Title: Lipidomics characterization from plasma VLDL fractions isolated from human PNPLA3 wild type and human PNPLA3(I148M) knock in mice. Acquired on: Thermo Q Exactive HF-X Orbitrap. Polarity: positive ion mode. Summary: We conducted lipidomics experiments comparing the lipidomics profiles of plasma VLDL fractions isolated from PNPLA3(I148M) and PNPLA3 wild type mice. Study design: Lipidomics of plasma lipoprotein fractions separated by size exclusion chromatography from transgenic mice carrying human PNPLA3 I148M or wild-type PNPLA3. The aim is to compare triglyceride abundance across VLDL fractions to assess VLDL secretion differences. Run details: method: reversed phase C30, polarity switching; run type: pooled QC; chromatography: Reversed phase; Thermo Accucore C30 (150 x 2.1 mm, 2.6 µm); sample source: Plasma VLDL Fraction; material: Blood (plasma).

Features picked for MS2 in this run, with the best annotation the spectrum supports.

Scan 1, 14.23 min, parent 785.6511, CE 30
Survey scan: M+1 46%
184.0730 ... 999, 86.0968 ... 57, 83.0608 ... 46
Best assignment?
Lipid: SM 40:2;O2 (C45H89N2O6P, [M+H]+).
Peak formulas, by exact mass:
83.0608 C4H7N2+
86.0968 C5H12N+
184.0730 C5H15NO4P+

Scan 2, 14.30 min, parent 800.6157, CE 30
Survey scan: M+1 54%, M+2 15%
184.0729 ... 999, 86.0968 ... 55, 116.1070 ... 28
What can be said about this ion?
The ion is C45H87NO8P+. Class: Glycerophospholipids.
Peak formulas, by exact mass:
86.0968 C5H12N+
184.0729 C5H15NO4P+

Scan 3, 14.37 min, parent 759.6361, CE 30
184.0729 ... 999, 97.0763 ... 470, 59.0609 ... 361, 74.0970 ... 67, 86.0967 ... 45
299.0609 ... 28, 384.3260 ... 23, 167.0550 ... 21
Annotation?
[M+H]+ of SM 38:1;O2, C43H87N2O6P.
Peak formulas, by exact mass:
59.0609 C2H7N2+
74.0970 C4H12N+
86.0967 C5H12N+
97.0763 C5H9N2+
184.0729 C5H15NO4P+

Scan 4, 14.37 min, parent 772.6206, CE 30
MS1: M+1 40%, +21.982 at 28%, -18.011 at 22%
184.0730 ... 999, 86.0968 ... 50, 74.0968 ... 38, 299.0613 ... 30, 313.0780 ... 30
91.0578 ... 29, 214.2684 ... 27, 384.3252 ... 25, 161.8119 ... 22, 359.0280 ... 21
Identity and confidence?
Lipid: PC O-36:2 (C44H86NO7P, [M+H]+). Sum composition; the individual chains are not resolved.
Peak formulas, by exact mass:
86.0968 C5H12N+
184.0730 C5H15NO4P+

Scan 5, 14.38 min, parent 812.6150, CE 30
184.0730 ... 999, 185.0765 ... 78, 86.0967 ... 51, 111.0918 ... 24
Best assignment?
Likely formula C46H86NO8P ([M+H]+, ion C46H87NO8P+). Class: Glycerophospholipids.
Peak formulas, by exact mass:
86.0967 C5H12N+
184.0730 C5H15NO4P+

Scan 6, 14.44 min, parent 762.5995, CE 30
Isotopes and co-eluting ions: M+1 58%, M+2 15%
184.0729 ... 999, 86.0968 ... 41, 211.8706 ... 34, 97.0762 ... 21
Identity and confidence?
[M+H]+ of PC 34:0, C42H84NO8P (rule-based lipid annotation).
Peak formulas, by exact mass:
86.0968 C5H12N+
184.0729 C5H15NO4P+

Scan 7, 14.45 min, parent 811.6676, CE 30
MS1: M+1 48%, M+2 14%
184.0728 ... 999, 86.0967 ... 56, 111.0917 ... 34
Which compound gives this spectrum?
SM 42:3;O2, C47H91N2O6P, [M+H]+; sphingomyelin by its class-specific fragments.
Peak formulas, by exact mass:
86.0967 C5H12N+
184.0728 C5H15NO4P+

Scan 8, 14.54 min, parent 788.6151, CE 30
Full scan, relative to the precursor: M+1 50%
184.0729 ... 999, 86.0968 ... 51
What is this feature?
[M+H]+ of PC 36:1, C44H86NO8P.
Peak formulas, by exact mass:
86.0968 C5H12N+
184.0729 C5H15NO4P+

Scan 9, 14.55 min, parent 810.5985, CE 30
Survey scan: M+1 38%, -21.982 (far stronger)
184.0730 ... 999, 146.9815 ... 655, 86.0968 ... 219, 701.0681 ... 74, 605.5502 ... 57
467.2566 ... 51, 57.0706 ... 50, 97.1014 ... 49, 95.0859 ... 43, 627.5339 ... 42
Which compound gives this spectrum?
The ion is C44H86NNaO8P+. Class: Glycerophospholipids. Another ion of the same compound would help confirm this.
Peak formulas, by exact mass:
57.0706 C4H9+
86.0968 C5H12N+
95.0859 C7H11+
97.1014 C7H13+
146.9815 C2H5NaO4P+

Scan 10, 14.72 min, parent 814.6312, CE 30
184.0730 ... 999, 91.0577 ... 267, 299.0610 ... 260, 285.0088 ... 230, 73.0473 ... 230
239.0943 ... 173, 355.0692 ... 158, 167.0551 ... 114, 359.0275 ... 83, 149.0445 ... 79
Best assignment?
Lipid: PC 38:2 (C46H88NO8P, [M+H]+).
Peak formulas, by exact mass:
149.0445 C5H9O5+
184.0730 C5H15NO4P+
239.0943 C15H13NO2+•

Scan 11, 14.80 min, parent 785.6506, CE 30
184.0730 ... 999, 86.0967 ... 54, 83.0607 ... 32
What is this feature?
[M+H]+ of SM 40:2;O2, C45H89N2O6P (rule-based lipid annotation). Sum composition; the individual chains are not resolved.
Peak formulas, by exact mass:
86.0967 C5H12N+
184.0730 C5H15NO4P+

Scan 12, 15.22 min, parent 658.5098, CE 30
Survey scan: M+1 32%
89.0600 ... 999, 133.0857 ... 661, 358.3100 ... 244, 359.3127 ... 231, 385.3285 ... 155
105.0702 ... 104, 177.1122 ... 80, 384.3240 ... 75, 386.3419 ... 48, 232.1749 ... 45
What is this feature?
The ion is C33H72NO11+. Class: Organooxygen compounds.
Peak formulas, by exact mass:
89.0600 C4H9O2+
105.0702 C8H9+
133.0857 C6H13O3+
177.1122 C8H17O4+
358.3100 C24H40NO+

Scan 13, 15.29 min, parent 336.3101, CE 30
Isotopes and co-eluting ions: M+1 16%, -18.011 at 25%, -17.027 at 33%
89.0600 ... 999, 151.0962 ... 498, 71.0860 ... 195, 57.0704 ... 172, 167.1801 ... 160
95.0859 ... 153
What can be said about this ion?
[M+NH4]+ of C18H38O4: Triethylene Glycol Monododecyl Ether, CCCCCCCCCCCCOCCOCCOCCO, or an isomer much like it. Class: Organooxygen compounds.
Chance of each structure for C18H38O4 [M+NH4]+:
Triethylene Glycol Monododecyl Ether, CCCCCCCCCCCCOCCOCCOCCO, p=0.38
2-[2-[2-(10-methylundecoxy)ethoxy]ethoxy]ethanol, CC(C)CCCCCCCCCOCCOCCOCCO, p=0.03
none of these, p=0.59
Peak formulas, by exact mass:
57.0704 C4H9+
71.0860 C5H11+
95.0859 C7H11+
151.0962 C6H15O4+
167.1801 C12H23+

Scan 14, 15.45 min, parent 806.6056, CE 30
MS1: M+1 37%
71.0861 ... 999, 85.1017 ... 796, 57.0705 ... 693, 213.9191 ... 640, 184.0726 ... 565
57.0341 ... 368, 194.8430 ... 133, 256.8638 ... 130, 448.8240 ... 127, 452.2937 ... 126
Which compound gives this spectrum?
The ion is best explained as C47H85NO7P+.
Peak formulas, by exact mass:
57.0341 C3H5O+
57.0705 C4H9+
71.0861 C5H11+
85.1017 C6H13+
184.0726 C5H15NO4P+
452.2937 C25H43NO4P+

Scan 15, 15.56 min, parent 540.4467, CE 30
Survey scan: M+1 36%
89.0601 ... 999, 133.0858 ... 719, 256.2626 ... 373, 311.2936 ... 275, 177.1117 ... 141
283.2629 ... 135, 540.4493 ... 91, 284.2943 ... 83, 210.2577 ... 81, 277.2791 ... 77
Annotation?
Likely formula C28H58O8 ([M+NH4]+, ion C28H62NO8+). Class: Organooxygen compounds.
Chance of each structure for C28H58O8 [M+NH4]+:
CCCCCCCCCCCCCCOCCOCCOCCOCCOCCOCCOCCO, p=0.52
none of these, p=0.48
Peak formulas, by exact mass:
283.2629 C18H35O2+
284.2943 C18H38NO+
540.4493 precursor

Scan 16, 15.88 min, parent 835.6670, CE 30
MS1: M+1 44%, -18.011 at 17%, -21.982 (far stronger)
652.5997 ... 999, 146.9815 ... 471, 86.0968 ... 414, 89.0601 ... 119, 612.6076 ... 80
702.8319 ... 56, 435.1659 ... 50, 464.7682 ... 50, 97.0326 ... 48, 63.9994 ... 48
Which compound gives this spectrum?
[M+Na]+ of SM 42:2;O2, C47H93N2O6P.
Peak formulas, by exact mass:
86.0968 C5H12N+
146.9815 C2H5NaO4P+
652.5997 C42H79NNaO2+

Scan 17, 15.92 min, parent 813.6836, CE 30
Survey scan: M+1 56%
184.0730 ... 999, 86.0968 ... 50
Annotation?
sphingomyelin; SM 42:2;O2; C47H93N2O6P; [M+H]+. Only the total of carbons and double bonds is known.
Peak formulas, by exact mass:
86.0968 C5H12N+
184.0730 C5H15NO4P+

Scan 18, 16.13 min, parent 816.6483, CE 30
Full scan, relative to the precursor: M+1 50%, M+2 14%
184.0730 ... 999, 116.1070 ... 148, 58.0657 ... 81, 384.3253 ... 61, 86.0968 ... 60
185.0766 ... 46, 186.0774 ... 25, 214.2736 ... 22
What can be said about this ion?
Level 3: PC 38:1 | C46H90NO8P | [M+H]+. Only the total of carbons and double bonds is known.
Peak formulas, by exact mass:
58.0657 C3H8N+
86.0968 C5H12N+
116.1070 C6H14NO+
184.0730 C5H15NO4P+
384.3253 C26H42NO+

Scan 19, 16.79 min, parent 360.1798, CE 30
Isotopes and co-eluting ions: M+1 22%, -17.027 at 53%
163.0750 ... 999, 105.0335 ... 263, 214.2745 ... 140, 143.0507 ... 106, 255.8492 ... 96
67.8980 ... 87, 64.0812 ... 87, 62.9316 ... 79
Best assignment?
The ion is C20H26NO5+.
Chance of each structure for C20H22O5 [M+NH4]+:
Di(propylene glycol) dibenzoate, CC(COCC(C)OC(=O)c1ccccc1)OC(=O)c1ccccc1, p=0.13
none of these, p=0.87
Peak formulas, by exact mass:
105.0335 C7H5O+
163.0750 C10H11O2+

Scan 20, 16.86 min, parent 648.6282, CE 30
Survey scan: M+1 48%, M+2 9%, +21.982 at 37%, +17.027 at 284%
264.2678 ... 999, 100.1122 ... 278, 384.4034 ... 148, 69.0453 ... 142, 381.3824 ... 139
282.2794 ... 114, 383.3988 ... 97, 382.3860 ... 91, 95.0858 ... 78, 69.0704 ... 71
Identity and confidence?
Lipid: Cer 18:1;O2/24:1 (C42H81NO3, [M+H]+).
Peak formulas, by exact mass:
69.0704 C5H9+
95.0858 C7H11+
100.1122 C6H14N+
282.2794 C18H36NO+

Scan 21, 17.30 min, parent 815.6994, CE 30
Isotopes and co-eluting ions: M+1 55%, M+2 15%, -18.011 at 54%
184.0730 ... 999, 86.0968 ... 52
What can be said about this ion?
[M+H]+ of SM 42:1;O2, C47H95N2O6P.
Peak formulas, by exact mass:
86.0968 C5H12N+
184.0730 C5H15NO4P+

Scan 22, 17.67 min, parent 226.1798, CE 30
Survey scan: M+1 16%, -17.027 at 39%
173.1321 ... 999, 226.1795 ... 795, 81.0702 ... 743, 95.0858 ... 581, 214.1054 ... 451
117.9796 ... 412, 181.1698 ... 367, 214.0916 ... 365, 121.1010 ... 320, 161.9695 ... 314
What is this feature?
The ion is C13H24NO2+.
Peak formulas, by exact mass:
81.0702 C6H9+
95.0858 C7H11+
121.1010 C9H13+
173.1321 C13H17+ (2 H2O + NH3 lost)
226.1795 precursor

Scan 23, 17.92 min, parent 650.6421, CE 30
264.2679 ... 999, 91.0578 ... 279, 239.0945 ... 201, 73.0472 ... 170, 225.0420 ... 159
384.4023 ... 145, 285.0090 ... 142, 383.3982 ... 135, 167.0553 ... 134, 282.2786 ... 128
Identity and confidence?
Fragments are those of a ceramide. Mass fits Cer 18:1;O2/24:0, C42H83NO3, as [M+H]+.
Peak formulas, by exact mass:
282.2786 C18H36NO+

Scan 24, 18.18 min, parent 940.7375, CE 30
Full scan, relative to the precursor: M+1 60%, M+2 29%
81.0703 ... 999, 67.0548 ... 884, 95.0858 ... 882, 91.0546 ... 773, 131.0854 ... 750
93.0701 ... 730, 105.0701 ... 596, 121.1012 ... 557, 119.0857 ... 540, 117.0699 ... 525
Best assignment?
Ion formula probably C61H98NO6+.
Peak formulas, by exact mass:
67.0548 C5H7+
81.0703 C6H9+
91.0546 C7H7+
93.0701 C7H9+
95.0858 C7H11+
105.0701 C8H9+
117.0699 C9H9+
119.0857 C9H11+
121.1012 C9H13+
131.0854 C10H11+

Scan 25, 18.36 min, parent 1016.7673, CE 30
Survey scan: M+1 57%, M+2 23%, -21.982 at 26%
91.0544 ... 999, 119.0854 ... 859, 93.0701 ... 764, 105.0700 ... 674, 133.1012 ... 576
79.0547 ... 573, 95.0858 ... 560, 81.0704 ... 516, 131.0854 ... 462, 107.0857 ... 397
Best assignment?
Likely formula C67H98O6 ([M+NH4]+, ion C67H102NO6+). Class: Glycerolipids.
Peak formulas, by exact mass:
79.0547 C6H7+
81.0704 C6H9+
91.0544 C7H7+
93.0701 C7H9+
95.0858 C7H11+
105.0700 C8H9+
107.0857 C8H11+
119.0854 C9H11+
131.0854 C10H11+
133.1012 C10H13+

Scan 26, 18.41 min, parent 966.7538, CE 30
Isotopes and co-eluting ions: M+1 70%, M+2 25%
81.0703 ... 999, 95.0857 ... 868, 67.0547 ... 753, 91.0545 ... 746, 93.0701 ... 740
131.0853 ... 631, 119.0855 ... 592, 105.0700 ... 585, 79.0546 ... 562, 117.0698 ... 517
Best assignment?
Likely formula C63H96O6 ([M+NH4]+, ion C63H100NO6+). Class: Glycerolipids.
Peak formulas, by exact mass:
67.0547 C5H7+
79.0546 C6H7+
81.0703 C6H9+
91.0545 C7H7+
93.0701 C7H9+
95.0857 C7H11+
105.0700 C8H9+
117.0698 C9H9+
119.0855 C9H11+
131.0853 C10H11+

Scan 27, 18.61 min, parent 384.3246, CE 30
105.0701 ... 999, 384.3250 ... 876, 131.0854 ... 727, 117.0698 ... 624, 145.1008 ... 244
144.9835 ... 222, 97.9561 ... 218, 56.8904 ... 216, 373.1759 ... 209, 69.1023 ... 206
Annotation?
The ion is C26H42NO+.
Peak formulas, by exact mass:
105.0701 C8H9+
117.0698 C9H9+
131.0854 C10H11+
145.1008 C11H13+
384.3250 precursor

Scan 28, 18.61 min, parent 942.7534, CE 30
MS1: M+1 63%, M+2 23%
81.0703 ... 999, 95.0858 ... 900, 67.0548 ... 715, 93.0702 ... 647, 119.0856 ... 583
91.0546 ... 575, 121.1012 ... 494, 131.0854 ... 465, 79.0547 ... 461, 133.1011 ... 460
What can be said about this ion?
Likely formula C61H96O6 ([M+NH4]+, ion C61H100NO6+). Class: Glycerolipids.
Peak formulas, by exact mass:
67.0548 C5H7+
79.0547 C6H7+
81.0703 C6H9+
91.0546 C7H7+
93.0702 C7H9+
95.0858 C7H11+
119.0856 C9H11+
121.1012 C9H13+
131.0854 C10H11+
133.1011 C10H13+

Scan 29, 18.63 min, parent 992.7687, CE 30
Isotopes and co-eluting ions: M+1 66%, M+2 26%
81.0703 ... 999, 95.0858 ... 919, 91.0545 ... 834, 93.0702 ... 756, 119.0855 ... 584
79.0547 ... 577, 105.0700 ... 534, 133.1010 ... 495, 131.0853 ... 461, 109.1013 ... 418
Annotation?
Likely formula C65H98O6 ([M+NH4]+, ion C65H102NO6+). Class: Glycerolipids.
Peak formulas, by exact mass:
79.0547 C6H7+
81.0703 C6H9+
91.0545 C7H7+
93.0702 C7H9+
95.0858 C7H11+
105.0700 C8H9+
109.1013 C8H13+
119.0855 C9H11+
131.0853 C10H11+
133.1010 C10H13+

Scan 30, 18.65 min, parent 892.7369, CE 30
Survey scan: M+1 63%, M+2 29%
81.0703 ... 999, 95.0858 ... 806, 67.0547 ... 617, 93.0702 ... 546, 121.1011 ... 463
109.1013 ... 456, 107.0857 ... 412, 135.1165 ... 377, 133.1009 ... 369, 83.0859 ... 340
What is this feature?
Likely formula C57H94O6 ([M+NH4]+, ion C57H98NO6+). Class: Glycerolipids.
Peak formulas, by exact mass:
67.0547 C5H7+
81.0703 C6H9+
83.0859 C6H11+
93.0702 C7H9+
95.0858 C7H11+
107.0857 C8H11+
109.1013 C8H13+
121.1011 C9H13+
133.1009 C10H13+
135.1165 C10H15+

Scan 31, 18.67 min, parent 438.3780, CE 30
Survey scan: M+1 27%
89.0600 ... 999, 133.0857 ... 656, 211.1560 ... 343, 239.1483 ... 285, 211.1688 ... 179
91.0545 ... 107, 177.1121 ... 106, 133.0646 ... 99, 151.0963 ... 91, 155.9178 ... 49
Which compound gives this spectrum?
The ion is C23H52NO6+. Class: Organooxygen compounds.
Peak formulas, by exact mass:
91.0545 C7H7+
133.0646 C9H9O+
151.0963 C6H15O4+
211.1688 C13H23O2+
239.1483 C10H23O6+

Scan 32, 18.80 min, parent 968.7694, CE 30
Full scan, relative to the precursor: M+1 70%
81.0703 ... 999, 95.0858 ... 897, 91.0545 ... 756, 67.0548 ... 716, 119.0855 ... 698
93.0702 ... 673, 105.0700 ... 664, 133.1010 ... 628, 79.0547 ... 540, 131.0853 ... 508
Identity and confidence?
Likely formula C63H98O6 ([M+NH4]+, ion C63H102NO6+). Class: Glycerolipids.
Peak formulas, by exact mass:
67.0548 C5H7+
79.0547 C6H7+
81.0703 C6H9+
91.0545 C7H7+
93.0702 C7H9+
95.0858 C7H11+
105.0700 C8H9+
119.0855 C9H11+
131.0853 C10H11+
133.1010 C10H13+

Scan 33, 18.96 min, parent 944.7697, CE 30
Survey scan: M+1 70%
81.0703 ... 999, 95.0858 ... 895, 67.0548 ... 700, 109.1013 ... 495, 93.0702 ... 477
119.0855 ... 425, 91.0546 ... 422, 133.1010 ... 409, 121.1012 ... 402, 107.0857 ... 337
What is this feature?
Likely formula C61H98O6 ([M+NH4]+, ion C61H102NO6+). Class: Glycerolipids.
Peak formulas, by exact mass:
67.0548 C5H7+
81.0703 C6H9+
91.0546 C7H7+
93.0702 C7H9+
95.0858 C7H11+
107.0857 C8H11+
109.1013 C8H13+
119.0855 C9H11+
121.1012 C9H13+
133.1010 C10H13+

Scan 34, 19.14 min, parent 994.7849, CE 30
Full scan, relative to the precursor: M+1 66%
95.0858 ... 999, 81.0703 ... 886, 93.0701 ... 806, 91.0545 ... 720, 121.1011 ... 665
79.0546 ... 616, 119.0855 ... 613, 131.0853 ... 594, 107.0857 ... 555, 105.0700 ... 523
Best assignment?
Ion formula probably C65H104NO6+.
Peak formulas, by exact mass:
79.0546 C6H7+
81.0703 C6H9+
91.0545 C7H7+
93.0701 C7H9+
95.0858 C7H11+
105.0700 C8H9+
107.0857 C8H11+
119.0855 C9H11+
121.1011 C9H13+
131.0853 C10H11+

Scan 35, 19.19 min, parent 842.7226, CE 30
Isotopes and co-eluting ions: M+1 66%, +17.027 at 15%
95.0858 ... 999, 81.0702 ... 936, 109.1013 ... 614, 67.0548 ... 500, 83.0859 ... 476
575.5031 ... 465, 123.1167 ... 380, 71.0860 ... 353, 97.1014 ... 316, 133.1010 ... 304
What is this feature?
Level 3: TG 50:5 | C53H92O6 | [M+NH4]+.
Peak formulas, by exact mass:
67.0548 C5H7+
71.0860 C5H11+
81.0702 C6H9+
83.0859 C6H11+
95.0858 C7H11+
97.1014 C7H13+
109.1013 C8H13+
123.1167 C9H15+
133.1010 C10H13+
575.5031 C37H67O4+

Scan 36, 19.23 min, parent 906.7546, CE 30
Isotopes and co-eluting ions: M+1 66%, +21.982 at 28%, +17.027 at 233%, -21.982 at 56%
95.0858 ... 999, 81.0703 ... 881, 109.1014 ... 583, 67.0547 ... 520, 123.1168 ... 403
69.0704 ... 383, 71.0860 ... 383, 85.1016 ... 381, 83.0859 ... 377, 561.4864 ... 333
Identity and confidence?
Likely formula C58H96O6 ([M+NH4]+, ion C58H100NO6+). Class: Glycerolipids.
Peak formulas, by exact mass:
67.0547 C5H7+
69.0704 C5H9+
71.0860 C5H11+
81.0703 C6H9+
83.0859 C6H11+
85.1016 C6H13+
95.0858 C7H11+
109.1014 C8H13+
123.1168 C9H15+

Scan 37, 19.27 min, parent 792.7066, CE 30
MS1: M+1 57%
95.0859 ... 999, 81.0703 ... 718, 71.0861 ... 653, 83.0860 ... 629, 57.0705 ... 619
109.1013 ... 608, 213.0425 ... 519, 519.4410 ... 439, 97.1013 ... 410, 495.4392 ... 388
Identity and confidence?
Ion formula probably C49H94NO6+.
Peak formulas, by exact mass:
57.0705 C4H9+
71.0861 C5H11+
81.0703 C6H9+
83.0860 C6H11+
95.0859 C7H11+
97.1013 C7H13+
109.1013 C8H13+
519.4410 C33H59O4+

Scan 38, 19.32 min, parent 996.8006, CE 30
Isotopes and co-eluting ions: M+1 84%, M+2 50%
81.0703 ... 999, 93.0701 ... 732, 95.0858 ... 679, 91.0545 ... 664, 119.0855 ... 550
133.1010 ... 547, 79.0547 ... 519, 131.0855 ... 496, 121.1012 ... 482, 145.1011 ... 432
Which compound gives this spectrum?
Ion formula probably C65H106NO6+.
Peak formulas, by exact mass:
79.0547 C6H7+
81.0703 C6H9+
91.0545 C7H7+
93.0701 C7H9+
95.0858 C7H11+
119.0855 C9H11+
121.1012 C9H13+
131.0855 C10H11+
133.1010 C10H13+
145.1011 C11H13+
